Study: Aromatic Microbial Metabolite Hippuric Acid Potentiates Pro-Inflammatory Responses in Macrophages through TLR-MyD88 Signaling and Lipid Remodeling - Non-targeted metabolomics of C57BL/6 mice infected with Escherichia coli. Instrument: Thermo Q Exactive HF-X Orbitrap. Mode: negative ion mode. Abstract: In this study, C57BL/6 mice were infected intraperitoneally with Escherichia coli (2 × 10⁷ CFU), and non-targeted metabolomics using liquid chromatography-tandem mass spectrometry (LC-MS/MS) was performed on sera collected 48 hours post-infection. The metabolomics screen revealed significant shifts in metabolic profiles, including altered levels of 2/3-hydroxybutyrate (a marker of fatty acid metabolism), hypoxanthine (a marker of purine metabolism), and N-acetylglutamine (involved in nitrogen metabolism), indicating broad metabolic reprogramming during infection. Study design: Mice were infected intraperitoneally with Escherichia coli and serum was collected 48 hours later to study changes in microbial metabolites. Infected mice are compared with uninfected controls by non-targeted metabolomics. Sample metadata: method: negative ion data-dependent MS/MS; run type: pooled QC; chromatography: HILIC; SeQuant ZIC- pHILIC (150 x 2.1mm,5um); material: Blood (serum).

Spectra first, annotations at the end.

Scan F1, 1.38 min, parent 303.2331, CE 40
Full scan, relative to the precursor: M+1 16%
303.233 [999] "precursor", 259.244 [85] "C19H31- (loss of CO2)", 59.013 [46] "C2H3O2-", 205.197 [26] "C15H25- (loss of C5H6O2)", 78.959 [16]
Scan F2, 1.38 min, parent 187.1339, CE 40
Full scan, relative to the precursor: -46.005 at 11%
59.014 [999] "C2H3O2-", 187.134 [756] "precursor", 141.129 [500] "C9H17O- (loss of CH2O2)", 107.050 [256] "C7H7O- (loss of C3H12O2)", 125.097 [149] "C8H13O- (loss of C2H6O2)", 79.957 [117], 142.990 [25], 97.066 [22], 125.061 [22], 139.113 [17], 123.081 [16], 110.118 [14]
Scan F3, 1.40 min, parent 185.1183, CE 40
185.118 [999] "precursor", 167.108 [856] "C10H15O2- (loss of H2O)", 139.113 [435] "C9H15O- (loss of CH2O2)", 72.993 [354] "C2HO3-", 141.128 [127] "C9H17O- (loss of CO2)", 59.013 [114] "C2H3O2-", 141.092 [106] "C8H13O2- (loss of C2H4O)", 57.034 [51] "C3H5O-", 84.021 [40], 83.050 [34], 174.122 [32], 124.960 [30], 113.991 [29]
Scan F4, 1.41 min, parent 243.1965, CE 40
243.197 [999] "precursor", 59.014 [120] "C2H3O2-", 227.023 [95], 197.192 [69] "C13H25O- (loss of CH2O2)", 225.027 [26], 225.187 [18], 208.977 [14], 241.181 [13], 74.991 [12], 87.009 [11] "C3H3O3-", 199.115 [11], 225.005 [10], 169.161 [10] "C11H21O- (loss of C3H6O2)", 76.988 [10], 227.924 [9], 138.020 [9], 57.034 [8] "C3H5O-"
Scan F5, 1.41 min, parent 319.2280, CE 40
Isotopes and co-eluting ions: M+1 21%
319.228 [999] "precursor", 179.108 [498] "C11H15O2-", 301.218 [243] "C20H29O2- (loss of H2O)", 59.014 [222] "C2H3O2-", 257.228 [197] "C19H29- (loss of CH2O3)", 163.113 [109] "C11H15O-", 135.118 [93] "C10H15-", 208.110 [77] "C12H16O3-•", 78.959 [51], 203.181 [48] "C15H23-", 153.129 [45] "C10H17O-", 69.035 [40] "C4H5O-", 96.969 [38], 304.250 [36], 63.055 [31]
Scan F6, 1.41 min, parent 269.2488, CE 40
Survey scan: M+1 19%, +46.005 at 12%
269.249 [999] "precursor", 59.014 [39] "C2H3O2-", 225.223 [10] "C15H29O- (loss of C2H4O)", 223.206 [10] "C15H27O- (loss of C2H6O)", 74.025 [9], 72.993 [9], 88.041 [8], 57.034 [7] "C3H5O-", 228.029 [7]
Scan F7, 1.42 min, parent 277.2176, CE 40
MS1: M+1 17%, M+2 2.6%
277.218 [999] "precursor", 59.014 [82] "C2H3O2-", 205.160 [22] "C14H21O- (loss of C4H8O)", 233.189 [9], 104.096 [7]
Scan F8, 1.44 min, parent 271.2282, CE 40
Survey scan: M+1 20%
271.228 [999] "precursor", 225.223 [174] "C15H29O- (loss of CH2O2)", 59.014 [55] "C2H3O2-", 253.218 [18] "C16H29O2- (loss of H2O)", 57.034 [16] "C3H5O-", 88.040 [14], 223.207 [13] "C15H27O- (loss of CH4O2)", 74.025 [13], 213.150 [12] "C12H21O3- (loss of C4H10)", 269.214 [11], 253.182 [8], 127.113 [8] "C8H15O-", 151.112 [7], 66.059 [6], 90.093 [6], 139.112 [5]
Scan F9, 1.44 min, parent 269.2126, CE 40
269.213 [999] "precursor", 59.014 [135] "C2H3O2-", 72.993 [36] "C2HO3-", 223.207 [25] "C15H27O- (loss of CH2O2)", 225.222 [24] "C15H29O- (loss of CO2)", 57.034 [21] "C3H5O-", 62.964 [18], 251.201 [16] "C16H27O2- (loss of H2O)", 97.066 [16] "C6H9O-"
Scan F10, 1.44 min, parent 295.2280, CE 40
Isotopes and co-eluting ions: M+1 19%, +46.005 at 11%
295.228 [999] "precursor", 277.217 [125] "C18H29O2- (loss of H2O)", 59.014 [86] "C2H3O2-", 195.139 [71] "C12H19O2-", 183.140 [32] "C11H19O2-", 251.166 [27] "C15H23O3- (loss of C3H8)", 194.095 [23], 171.103 [22] "C9H15O3-", 227.024 [20], 251.237 [12], 125.061 [12] "C7H9O2-", 251.201 [12] "C16H27O2- (loss of C2H4O)", 97.066 [11] "C6H9O-", 233.155 [11] "C15H21O2- (loss of C3H10O)", 57.034 [9] "C3H5O-", 96.960 [9], 141.128 [8] "C9H17O-", 66.035 [8]
Scan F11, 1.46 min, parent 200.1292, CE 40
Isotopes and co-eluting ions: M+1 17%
158.119 [999] "C8H16NO2- (loss of C2H2O)", 74.025 [343] "C2H4NO2-", 200.129 [334] "precursor", 156.140 [39], 121.066 [17], 50.043 [12], 79.957 [12]
Scan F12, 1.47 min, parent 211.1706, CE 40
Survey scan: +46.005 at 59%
211.170 [999] "precursor", 167.144 [117] "C11H19O- (loss of C2H4O)", 167.108 [107] "C10H15O2- (loss of C3H8)", 59.014 [100] "C2H3O2-", 57.034 [62] "C3H5O-", 183.138 [36] "C11H19O2- (loss of C2H4)", 193.088 [30], 154.063 [29], 109.066 [25] "C7H9O-", 153.007 [24], 75.019 [21], 124.848 [20], 123.081 [19] "C8H11O- (loss of C5H12O)", 84.059 [18], 160.864 [18]
Scan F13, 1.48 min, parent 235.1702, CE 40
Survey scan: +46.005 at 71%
220.147 [999] "C14H20O2-•", 235.170 [257] "precursor", 207.139 [216] "C13H19O2- (loss of C2H4)", 205.123 [95] "C13H17O2- (loss of C2H6)", 177.092 [76] "C11H13O2- (loss of C4H10)", 190.849 [60], 155.027 [47], 178.100 [36], 192.114 [29], 218.095 [22], 191.144 [21], 151.076 [21], 208.859 [18], 125.973 [16], 121.041 [14], 64.933 [14]
Scan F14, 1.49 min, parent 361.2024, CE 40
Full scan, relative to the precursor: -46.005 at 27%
361.202 [999] "precursor", 189.092 [126] "C12H13O2-", 109.066 [115] "C7H9O-", 292.132 [96] "C16H20O5-•", 344.963 [80], 315.196 [48] "C20H27O3- (loss of CH2O2)", 271.171 [45] "C18H23O2- (loss of C3H6O3)", 79.957 [38], 297.186 [34] "C20H25O2- (loss of CH2O2 + H2O)", 342.962 [25], 249.077 [24] "C13H13O5-", 221.082 [24] "C12H13O4-", 74.990 [21], 78.959 [18], 59.014 [17] "C2H3O2-", 268.942 [16], 179.071 [14] "C10H11O3-", 174.070 [14], 97.066 [13] "C6H9O-", 80.975 [13], 278.115 [12], 221.051 [12], 309.259 [12]
Scan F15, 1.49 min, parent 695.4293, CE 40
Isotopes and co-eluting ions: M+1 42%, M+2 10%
277.181 [999] "C17H25O3- (piece *OC(=O)CCc1cc(C(C)(C)C)c(O)c(C(C)(C)C)c1)", 417.240 [392] "C23H33N2O5-", 59.014 [376] "C2H3O2- acetate or sugar cross-ring ion", 695.431 [145] "precursor", 205.160 [129] "C14H21O- (piece *c1cc(C(C)(C)C)c(O)c(C(C)(C)C)c1)", 233.191 [87] "C16H25O- (piece *CCc1cc(C(C)(C)C)c(O)c(C(C)(C)C)c1)", 477.260 [28] "C25H37N2O7-", 152.996 [17], 279.231 [14], 417.175 [14], 255.234 [13]
Scan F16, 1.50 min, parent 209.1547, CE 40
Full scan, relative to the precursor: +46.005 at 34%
209.154 [999] "precursor", 165.129 [705] "C11H17O- (loss of C2H4O)", 149.010 [175], 165.093 [134] "C10H13O2- (loss of C3H8)", 96.960 [121], 149.097 [95] "C10H13O- (loss of C3H8O)", 97.066 [95] "C6H9O-", 79.957 [74], 57.034 [63] "C3H5O-", 80.965 [55], 137.098 [51] "C9H13O- (loss of C4H8O)"
Scan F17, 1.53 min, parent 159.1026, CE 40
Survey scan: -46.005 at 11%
59.014 [999] "C2H3O2-", 159.103 [365] "precursor", 113.097 [194] "C7H13O- (loss of CH2O2)", 115.076 [82] "C6H11O2- (loss of C2H4O)", 97.066 [53] "C6H9O- (loss of C2H6O2)", 141.890 [26], 130.043 [18]
Scan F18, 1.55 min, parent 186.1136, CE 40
107.050 [999] "C7H7O- (loss of C2H9NO2)", 74.025 [364] "C2H4NO2-", 79.957 [242], 186.113 [85] "precursor", 80.965 [48], 142.124 [27], 144.103 [18], 168.111 [11]
Scan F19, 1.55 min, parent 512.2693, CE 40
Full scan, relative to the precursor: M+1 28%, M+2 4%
512.269 [999] "precursor", 79.957 [97], 124.007 [47] "C2H6NO3S-", 80.965 [35] "HO3S-", 106.981 [32] "C2H3O3S-", 56.919 [24], 56.922 [18], 128.075 [14], 128.066 [12], 304.249 [12] "C16H34NO4-", 437.215 [8], 155.120 [8], 424.876 [7], 206.908 [7], 174.019 [6]
Scan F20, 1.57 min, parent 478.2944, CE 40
281.249 [999] "C18H33O2-", 478.293 [192] "precursor", 78.959 [137] "O3P-", 196.038 [70] "C5H11NO5P-", 140.012 [51] "C2H7NO4P-", 304.246 [37], 72.002 [29], 276.930 [24], 61.983 [23], 281.278 [17]
Scan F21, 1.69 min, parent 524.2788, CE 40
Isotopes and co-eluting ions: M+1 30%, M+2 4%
327.234 [999] "C22H31O2-", 78.959 [621] "O3P-", 524.280 [553] "precursor", 283.242 [409] "C21H31-", 196.038 [398] "C5H11NO5P-", 140.012 [209] "C2H7NO4P-", 59.014 [121] "C2H3O2-", 214.049 [114] "C5H13NO6P-", 152.996 [75] "C3H6O5P-", 285.270 [67], 304.252 [52], 229.197 [38], 267.822 [37], 122.001 [37]
Scan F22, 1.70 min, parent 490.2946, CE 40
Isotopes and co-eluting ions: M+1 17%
281.249 [999] "C18H33O2-", 490.294 [284] "precursor", 78.959 [225] "O3P-", 152.996 [208] "C3H6O5P-", 208.038 [50] "C6H11NO5P-", 435.250 [39], 96.970 [30], 280.236 [29], 279.233 [22], 171.006 [15], 86.076 [13], 99.123 [12], 152.011 [11], 224.917 [11], 268.771 [11], 164.826 [10]

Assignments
F1 (303.2331): Ion C20H31O2-, likely [M-H]- of C20H32O2; structure open. Likely class: Fatty Acyls.
F2 (187.1339): Composition C10H19O3-; not identified further.
F3 (185.1183): Composition C10H17O3-; not identified further.
F4 (243.1965): Composition C14H27O3-; not identified further.
F5 (319.2280): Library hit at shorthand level: FA 20:4;O | C20H32O3 | [M-H]-. (fatty acid)
F6 (269.2488): Ion C17H33O2-, likely [M-H]- of C17H34O2; structure open.
F7 (277.2176): Ion C18H29O2-, likely [M-H]- of C18H30O2; structure open. Likely class: Fatty Acyls.
F8 (271.2282): Composition C16H31O3-; not identified further. Likely class: Fatty Acyls.
F9 (269.2126): Composition C16H29O3-; not identified further.
F10 (295.2280): Composition C18H31O3-; not identified further. Likely class: Fatty Acyls.
F11 (200.1292): Ion C10H18NO3-, likely [M-H]- of C10H19NO3; structure open.
Ranked candidates for C10H19NO3 [M-H]-: 13% N-Acetylaminooctanoic acid, CCCCCCC(NC(C)=O)C(=O)O; 87% none of these
F12 (211.1706): Ion C13H23O2-, likely [M-H]- of C13H24O2; structure open.
F13 (235.1702): Ion C15H23O2-, likely [M-H]- of C15H24O2; structure open. Likely class: Phenols.
Ranked candidates for C15H24O2 [M-H]-: 30% 2,6-di-tert-butyl-4-methoxyphenol, COc1cc(C(C)(C)C)c(O)c(C(C)(C)C)c1; 16% 2,5-Di-tert-butyl-4-methoxyphenol, COc1cc(C(C)(C)C)c(O)cc1C(C)(C)C; 54% none of these
F14 (361.2024): Composition C21H29O5-; not identified further.
F15 (695.4293): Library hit: Antioxidant 697; C40H60N2O8; [M-H]-; CC(C)(C)c1cc(CCC(=O)OCCNC(=O)C(=O)NCCOC(=O)CCc2cc(C(C)(C)C)c(O)c(C(C)(C)C)c2)cc(C(C)(C)C)c1O.
F16 (209.1547): Composition C13H21O2-; not identified further.
F17 (159.1026): Composition C8H15O3-; not identified further.
F18 (186.1136): Composition C9H16NO3-; not identified further. Likely class: Carboxylic acids and derivatives.
Ranked candidates for C9H17NO3 [M-H]-: 20% N-Heptanoylglycine, CCCCCCC(=O)NCC(=O)O; 8% 4-methylhexanoylglycine, CCC(C)CCC(=O)NCC(=O)O; 3% CC(C)CCCC(=O)NCC(=O)O (in silico); 69% none of these
F19 (512.2693): Ion C26H42NO7S-, likely [M-H]- of C26H43NO7S; structure open. Likely class: Steroids and steroid derivatives.
Ranked candidates for C26H43NO7S [M-H]-: 9% CC(C=CC(=O)NCCS(=O)(=O)O)C1CCC2C3C(O)C(O)C4CC(O)CCC4(C)C3CCC12C; 4% CC(CCC(=O)NCCS(=O)(=O)O)C1CCC2C3C(O)C=C4CC(O)CCC4(C)C3CC(O)C12C (in silico); 87% none of these
F20 (478.2944): Level 3: LPE 18:1 | C23H46NO7P | [M-H]-. The chain is known only by its carbons and double bonds.
F21 (524.2788): Fragments are those of a lysophosphatidylethanolamine. Mass fits LPE 22:6, C27H44NO7P, as [M-H]-.
F22 (490.2946): C24H45NO7P- fits the precursor and fragments; [M-H]- of C24H46NO7P. Structure not assigned.
